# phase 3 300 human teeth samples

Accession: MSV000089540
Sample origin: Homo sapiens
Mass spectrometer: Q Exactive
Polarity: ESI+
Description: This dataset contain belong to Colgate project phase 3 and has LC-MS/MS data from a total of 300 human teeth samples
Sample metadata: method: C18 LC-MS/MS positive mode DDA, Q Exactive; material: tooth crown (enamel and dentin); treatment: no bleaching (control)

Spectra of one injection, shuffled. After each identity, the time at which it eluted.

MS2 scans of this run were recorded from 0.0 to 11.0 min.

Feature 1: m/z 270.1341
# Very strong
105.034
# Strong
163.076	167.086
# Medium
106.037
Ion C13H20NO5+, likely [M+NH4]+ of C13H16O5; structure open. Estimated probability 0.95. Elutes at 4.7 min.
Assigned peaks: 105.034: C7H5O+; 163.076: C10H11O2+

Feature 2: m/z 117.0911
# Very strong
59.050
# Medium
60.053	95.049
Composition C6H13O2+; not identified further. Estimated probability 1.00. Elutes at 4.0 min.
Assigned peaks: 59.050: C3H7O+ (C3H6O lost)

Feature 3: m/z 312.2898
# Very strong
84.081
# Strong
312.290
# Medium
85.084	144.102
Ion C19H38NO2+, likely [M+H]+ of C19H37NO2; structure open. Estimated probability 0.93. Elutes at 5.3 min.
Assigned peaks: 84.081: C5H10N+; 144.102: C7H14NO2+; 312.290: C19H38NO2+ (precursor)
Structure candidates for C19H37NO2 [M+H]+, most likely first: CCCCCCCCCCCCOC(=O)CCN1CCCC1 (in silico) (13%); not listed (87%)

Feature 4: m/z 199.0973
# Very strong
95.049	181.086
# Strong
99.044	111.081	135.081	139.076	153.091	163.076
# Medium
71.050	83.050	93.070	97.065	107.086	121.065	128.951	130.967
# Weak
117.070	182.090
Level 3: related to the [M+H-2H2O]+ ion of Quinic acid, O=C(O)C1(O)CC(O)C(O)C(O)C1, with +C3H6 (+42.0470 Da). Ion formula C10H15O4+. The scaffold is a hypothesis. Elutes at 2.1 min.
Assigned peaks: 83.050: C5H7O+; 95.049: C6H7O+; 135.081: C9H11O+ (CH2O2 + H2O lost); 139.076: C8H11O2+ (C2H4O2 lost); 153.091: C9H13O2+ (CH2O2 lost); 163.076: C10H11O2+ (2 H2O lost); 181.086: C10H13O3+ (H2O lost)

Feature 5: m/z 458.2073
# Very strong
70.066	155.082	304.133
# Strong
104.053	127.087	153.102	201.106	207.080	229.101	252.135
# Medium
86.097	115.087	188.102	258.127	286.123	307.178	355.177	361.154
Ion C19H32N5O6S+, likely [M+H]+ of C19H31N5O6S; structure open. Estimated probability 1.00. Elutes at 1.1 min.
Assigned peaks: 70.066: C4H8N+; 86.097: C5H12N+; 104.053: C4H10NS+; 115.087: C5H11N2O+; 127.087: C6H11N2O+; 153.102: C8H13N2O+; 155.082: C7H11N2O2+; 201.106: C9H17N2OS+; 252.135: C12H18N3O3+; 258.127: C11H20N3O2S+; 286.123: C12H20N3O3S+; 304.133: C12H22N3O4S+; 307.178: C15H23N4O3+; 355.177: C19H23N4O3+; 361.154: C14H25N4O5S+ (C5H7NO lost)
Structure candidates for C19H31N5O6S [M+H]+, most likely first: CSCCC(NC(=O)C1CCCN1C(=O)CNC(=O)C1CCCN1)C(=O)NCC(=O)O (in silico) (9%); CSCCC(NC(=O)C1CCCN1C(=O)C1CCCN1C(=O)CN)C(=O)NCC(=O)O (in silico) (4%); not listed (87%)

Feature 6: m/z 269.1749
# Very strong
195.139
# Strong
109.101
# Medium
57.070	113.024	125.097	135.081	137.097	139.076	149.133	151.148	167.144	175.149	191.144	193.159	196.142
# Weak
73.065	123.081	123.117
Ion C15H25O4+, likely [M+H]+ of C15H24O4; structure open. Estimated probability 0.90. Elutes at 5.2 min.
Assigned peaks: 57.070: C4H9+; 109.101: C8H13+; 113.024: C5H5O3+; 125.097: C8H13O+; 135.081: C9H11O+; 137.097: C9H13O+; 139.076: C8H11O2+; 149.133: C11H17+; 151.148: C11H19+; 167.144: C11H19O+; 175.149: C13H19+ (C2H6O4 lost); 191.144: C13H19O+ (C2H6O3 lost); 193.159: C13H21O+ (C2H4O3 lost); 195.139: C12H19O2+ (C3H6O2 lost)

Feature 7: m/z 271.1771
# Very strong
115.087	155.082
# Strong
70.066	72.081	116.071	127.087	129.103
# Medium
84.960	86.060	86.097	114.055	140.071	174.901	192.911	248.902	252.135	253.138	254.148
Ion C12H23N4O3+, likely [M+H]+ of C12H22N4O3; structure open. Estimated probability 0.73. Elutes at 0.6 min.
Assigned peaks: 70.066: C4H8N+; 72.081: C4H10N+; 86.060: C4H8NO+; 86.097: C5H12N+; 114.055: C5H8NO2+; 115.087: C5H11N2O+; 116.071: C5H10NO2+; 127.087: C6H11N2O+; 129.103: C6H13N2O+; 140.071: C7H10NO2+; 155.082: C7H11N2O2+
Structure candidates for C12H22N4O3 [M+H]+, most likely first: CC(C)C(NC(=O)CN)C(=O)N1CCCC1C(N)=O (in silico) (13%); CC(C)C(N)C(=O)NCC(=O)N1CCCC1C(N)=O (in silico) (3%); not listed (84%)

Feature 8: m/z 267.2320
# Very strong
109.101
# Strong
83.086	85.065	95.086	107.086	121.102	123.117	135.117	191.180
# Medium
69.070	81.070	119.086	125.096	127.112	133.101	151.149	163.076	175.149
Ion C17H31O2+, likely [M+H]+ of C17H30O2; structure open. Estimated probability 0.79. Elutes at 5.0 min.
Assigned peaks: 69.070: C5H9+; 81.070: C6H9+; 83.086: C6H11+; 85.065: C5H9O+; 95.086: C7H11+; 107.086: C8H11+; 109.101: C8H13+; 119.086: C9H11+; 121.102: C9H13+; 123.117: C9H15+; 125.096: C8H13O+; 127.112: C8H15O+; 133.101: C10H13+; 135.117: C10H15+; 151.149: C11H19+; 191.180: C14H23+ (C3H8O2 lost)

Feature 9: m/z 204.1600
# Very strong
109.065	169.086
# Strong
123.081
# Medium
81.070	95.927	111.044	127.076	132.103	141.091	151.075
Composition C10H22NO3+; not identified further. Estimated probability 1.00. Elutes at 1.2 min.
Assigned peaks: 81.070: C6H9+; 109.065: C7H9O+ (C3H13NO2 lost); 111.044: C6H7O2+ (C4H15NO lost); 123.081: C8H11O+ (C2H11NO2 lost); 127.076: C7H11O2+ (C3H11NO lost); 141.091: C8H13O2+ (C2H9NO lost)

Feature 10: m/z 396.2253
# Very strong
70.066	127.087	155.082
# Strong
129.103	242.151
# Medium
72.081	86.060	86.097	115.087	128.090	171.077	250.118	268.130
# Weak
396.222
Ion C18H30N5O5+, likely [M+H]+ of C18H29N5O5; structure open. Class: Carboxylic acids and derivatives. Estimated probability 0.95. Elutes at 0.7 min.
Assigned peaks: 70.066: C4H8N+; 72.081: C4H10N+; 86.060: C4H8NO+; 86.097: C5H12N+; 115.087: C5H11N2O+; 127.087: C6H11N2O+; 129.103: C6H13N2O+; 155.082: C7H11N2O2+; 171.077: C7H11N2O3+; 242.151: C11H20N3O3+; 250.118: C12H16N3O3+; 268.130: C12H18N3O4+; 396.222: C18H30N5O5+ (precursor)
Structure candidates for C18H29N5O5 [M+H]+, most likely first: NCC(=O)N1CCCC1C(=O)N1CC(O)CC1C(=O)NCC(=O)N1CCCC1 (in silico) (15%); not listed (85%)

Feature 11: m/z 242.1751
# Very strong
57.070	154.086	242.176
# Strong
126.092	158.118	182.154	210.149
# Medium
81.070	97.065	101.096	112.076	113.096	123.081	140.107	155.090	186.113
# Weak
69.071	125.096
Composition C13H24NO3+; not identified further. Estimated probability 0.99. Elutes at 5.0 min.
Assigned peaks: 57.070: C4H9+; 69.071: C5H9+; 81.070: C6H9+; 97.065: C6H9O+; 101.096: C6H13O+; 112.076: C6H10NO+; 113.096: C7H13O+; 123.081: C8H11O+; 125.096: C8H13O+; 126.092: C7H12NO+; 140.107: C8H14NO+; 154.086: C8H12NO2+ (C5H12O lost); 158.118: C8H16NO2+ (C5H8O lost); 182.154: C11H20NO+ (C2H4O2 lost); 186.113: C9H16NO3+ (C4H8 lost); 210.149: C12H20NO2+ (CH4O lost); 242.176: C13H24NO3+ (precursor)

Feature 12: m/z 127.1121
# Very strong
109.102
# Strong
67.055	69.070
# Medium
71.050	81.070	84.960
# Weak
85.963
Composition C8H15O+; not identified further. Estimated probability 1.00. Elutes at 2.9 min.
Assigned peaks: 67.055: C5H7+ (C3H8O lost); 69.070: C5H9+ (C3H6O lost); 71.050: C4H7O+ (C4H8 lost); 81.070: C6H9+ (C2H6O lost); 109.102: C8H13+ (H2O lost)

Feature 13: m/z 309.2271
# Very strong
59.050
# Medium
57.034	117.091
Ion C15H33O6+, likely [M+H]+ of C15H32O6; structure open. Class: Organooxygen compounds. Estimated probability 1.00. Elutes at 3.2 min.
Assigned peaks: 57.034: C3H5O+; 59.050: C3H7O+; 117.091: C6H13O2+
Structure candidates for C15H32O6 [M+H]+, most likely first: PPG (5), CC(O)COC(C)COC(C)COC(C)COC(C)CO (28%); CC(O)COCC(C)OC(C)COCC(C)OC(C)CO (8%); CC(O)COC(C)COCC(C)OCC(C)OCC(C)O (4%); OCCCOCCCOCCCOCCCOCCCO (3%); not listed (57%)

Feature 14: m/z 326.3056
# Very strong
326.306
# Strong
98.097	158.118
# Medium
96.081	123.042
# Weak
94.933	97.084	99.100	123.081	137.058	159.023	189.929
Composition C20H40NO2+; not identified further. Estimated probability 0.99. Elutes at 5.4 min.
Assigned peaks: 96.081: C6H10N+; 98.097: C6H12N+; 158.118: C8H16NO2+; 326.306: C20H40NO2+ (precursor)

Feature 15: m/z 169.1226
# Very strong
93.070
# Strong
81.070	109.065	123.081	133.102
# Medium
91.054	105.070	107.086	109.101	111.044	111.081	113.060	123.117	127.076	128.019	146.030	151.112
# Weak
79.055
Composition C10H17O2+; not identified further. Estimated probability 0.92. Elutes at 3.4 min.
Assigned peaks: 81.070: C6H9+ (C4H8O2 lost); 91.054: C7H7+ (C3H10O2 lost); 93.070: C7H9+ (C3H8O2 lost); 105.070: C8H9+ (C2H8O2 lost); 107.086: C8H11+ (C2H6O2 lost); 109.065: C7H9O+ (C3H8O lost); 109.101: C8H13+ (C2H4O2 lost); 111.044: C6H7O2+ (C4H10 lost); 111.081: C7H11O+ (C3H6O lost); 113.060: C6H9O2+ (C4H8 lost); 123.081: C8H11O+ (C2H6O lost); 123.117: C9H15+ (CH2O2 lost); 127.076: C7H11O2+ (C3H6 lost); 133.102: C10H13+ (2 H2O lost); 151.112: C10H15O+ (H2O lost)

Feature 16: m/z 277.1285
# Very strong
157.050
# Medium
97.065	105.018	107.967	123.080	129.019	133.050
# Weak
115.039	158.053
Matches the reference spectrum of Triethyl citrate. Formula C12H20O7, ion [M+H]+, structure C(C(=O)OCC)C(O)(CC(=O)OCC)C(=O)OCC. Regioisomers cannot be ruled out by MS2. Elutes at 3.7 min.
Assigned peaks: 105.018: C3H5O4+; 115.039: C5H7O3+; 129.019: C5H5O4+; 133.050: C5H9O4+; 157.050: C7H9O4+

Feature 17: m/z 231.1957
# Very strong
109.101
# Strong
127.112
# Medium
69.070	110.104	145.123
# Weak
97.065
Ion C13H27O3+, likely [M+H]+ of C13H26O3; structure open. Estimated probability 0.99. Elutes at 4.2 min.
Assigned peaks: 69.070: C5H9+; 109.101: C8H13+; 127.112: C8H15O+; 145.123: C8H17O2+ (C5H10O lost)

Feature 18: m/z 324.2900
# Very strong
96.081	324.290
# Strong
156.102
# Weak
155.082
Composition C20H38NO2+; not identified further. Estimated probability 0.99. Elutes at 5.4 min.
Assigned peaks: 96.081: C6H10N+; 156.102: C8H14NO2+; 324.290: C20H38NO2+ (precursor)

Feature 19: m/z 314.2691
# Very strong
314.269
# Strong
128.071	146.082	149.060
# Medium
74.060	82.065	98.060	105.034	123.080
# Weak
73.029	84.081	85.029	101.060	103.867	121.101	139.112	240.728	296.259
Composition C18H36NO3+; not identified further. Estimated probability 0.94. Elutes at 5.0 min.
Assigned peaks: 73.029: C3H5O2+; 74.060: C3H8NO+; 82.065: C5H8N+; 84.081: C5H10N+; 85.029: C4H5O2+; 98.060: C5H8NO+; 101.060: C5H9O2+; 105.034: C7H5O+; 121.101: C9H13+; 123.080: C8H11O+; 128.071: C6H10NO2+; 139.112: C9H15O+; 146.082: C6H12NO3+; 296.259: C18H34NO2+ (H2O lost); 314.269: C18H36NO3+ (precursor)

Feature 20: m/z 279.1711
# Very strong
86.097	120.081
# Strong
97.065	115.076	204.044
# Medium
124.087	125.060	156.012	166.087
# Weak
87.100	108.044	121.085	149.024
Ion C15H23N2O3+, likely [M+H]+ of C15H22N2O3; structure open. Class: Carboxylic acids and derivatives. Estimated probability 0.95. Elutes at 2.6 min.
Assigned peaks: 86.097: C5H12N+; 97.065: C6H9O+; 115.076: C6H11O2+; 120.081: C8H10N+; 125.060: C7H9O2+; 166.087: C9H12NO2+

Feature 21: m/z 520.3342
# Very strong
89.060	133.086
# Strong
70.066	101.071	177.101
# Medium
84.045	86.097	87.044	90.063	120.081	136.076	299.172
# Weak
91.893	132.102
undecaethylene glycol, OCCOCCOCCOCCOCCOCCOCCOCCOCCOCCOCCO; C22H46O12, [M+NH4]+. No standard was run. Estimated probability 0.91. Elutes at 2.7 min.
Assigned peaks: 87.044: C4H7O2+; 89.060: C4H9O2+ (*CCOCCO); 133.086: C6H13O3+ (*CCOCCOCCO); 299.172: C12H27O8+
Structure candidates for C22H46O12 [M+NH4]+, most likely first: undecaethylene glycol, OCCOCCOCCOCCOCCOCCOCCOCCOCCOCCOCCO (91%); not listed (9%)

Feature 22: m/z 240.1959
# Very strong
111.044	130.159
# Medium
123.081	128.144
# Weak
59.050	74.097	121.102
Ion C14H26NO2+, likely [M+H]+ of C14H25NO2; structure open. Estimated probability 0.91. Elutes at 4.6 min.
Assigned peaks: 111.044: C6H7O2+; 123.081: C8H11O+; 128.144: C8H18N+; 130.159: C8H20N+
Structure candidates for C14H25NO2 [M+H]+, most likely first: [5-[(octylamino)methyl]furan-2-yl]methanol, CCCCCCCCNCc1ccc(CO)o1 (45%); [5-[(dibutylamino)methyl]furan-2-yl]methanol, CCCCN(CCCC)Cc1ccc(CO)o1 (24%); [5-[[bis(2-methylpropyl)amino]methyl]furan-2-yl]methanol, CC(C)CN(Cc1ccc(CO)o1)CC(C)C (4%); not listed (27%)

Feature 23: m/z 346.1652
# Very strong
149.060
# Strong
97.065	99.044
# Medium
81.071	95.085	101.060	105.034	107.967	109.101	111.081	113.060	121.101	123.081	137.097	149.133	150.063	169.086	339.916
Composition C19H24NO5+; not identified further. Estimated probability 0.99. Elutes at 5.3 min.
Assigned peaks: 81.071: C6H9+; 95.085: C7H11+; 97.065: C6H9O+; 99.044: C5H7O2+; 101.060: C5H9O2+; 105.034: C7H5O+; 109.101: C8H13+; 111.081: C7H11O+; 113.060: C6H9O2+; 121.101: C9H13+; 123.081: C8H11O+; 137.097: C9H13O+; 149.060: C9H9O2+; 149.133: C11H17+; 169.086: C9H13O3+

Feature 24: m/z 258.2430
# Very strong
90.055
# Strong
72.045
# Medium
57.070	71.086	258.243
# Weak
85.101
Ion C15H32NO2+, likely [M+H]+ of C15H31NO2; structure open. Estimated probability 0.97. Elutes at 5.0 min.
Assigned peaks: 57.070: C4H9+; 71.086: C5H11+; 72.045: C3H6NO+; 90.055: C3H8NO2+; 258.243: C15H32NO2+ (precursor)

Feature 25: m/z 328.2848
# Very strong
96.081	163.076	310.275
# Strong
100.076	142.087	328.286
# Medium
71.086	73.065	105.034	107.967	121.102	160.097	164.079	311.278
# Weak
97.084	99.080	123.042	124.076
Composition C19H38NO3+; not identified further. Estimated probability 0.99. Elutes at 5.2 min.
Assigned peaks: 71.086: C5H11+; 73.065: C4H9O+; 96.081: C6H10N+; 100.076: C5H10NO+; 105.034: C7H5O+; 121.102: C9H13+; 142.087: C7H12NO2+; 160.097: C7H14NO3+; 310.275: C19H36NO2+ (H2O lost); 328.286: C19H38NO3+ (precursor)

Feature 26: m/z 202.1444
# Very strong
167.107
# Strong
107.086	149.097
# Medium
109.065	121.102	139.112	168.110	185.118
Level 3: related to the [M+NH4]+ ion of gamma-Decalactone, CCCCCCC1CCC(=O)O1, with +O -H2 (+13.9793 Da). Likely C10H16O3, observed as [M+NH4]+. The formula is firmer than the structure. Elutes at 2.7 min.
Assigned peaks: 107.086: C8H11+ (C2H9NO3 lost); 109.065: C7H9O+ (C3H11NO2 lost); 149.097: C10H13O+ (2 H2O + NH3 lost); 167.107: C10H15O2+ (H2O + NH3 lost); 185.118: C10H17O3+ (NH3 lost)

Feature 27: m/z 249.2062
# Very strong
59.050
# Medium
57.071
Ion C13H29O4+, likely [M+H]+ of C13H28O4; structure open. Class: Organooxygen compounds. Estimated probability 0.98. Elutes at 4.3 min.
Assigned peaks: 57.071: C4H9+; 59.050: C3H7O+
Structure candidates for C13H28O4 [M+H]+, most likely first: Tri(propylene glycol) butyl ether, CCCCOCC(C)OCC(C)OCC(C)O (11%); 2-[2-(2-butoxypropoxy)propoxy]propan-1-ol, CCCCOC(C)COC(C)COC(C)CO (4%); 3-[3-(3-butoxypropoxy)propoxy]propan-1-ol, CCCCOCCCOCCCOCCCO (3%); not listed (82%)
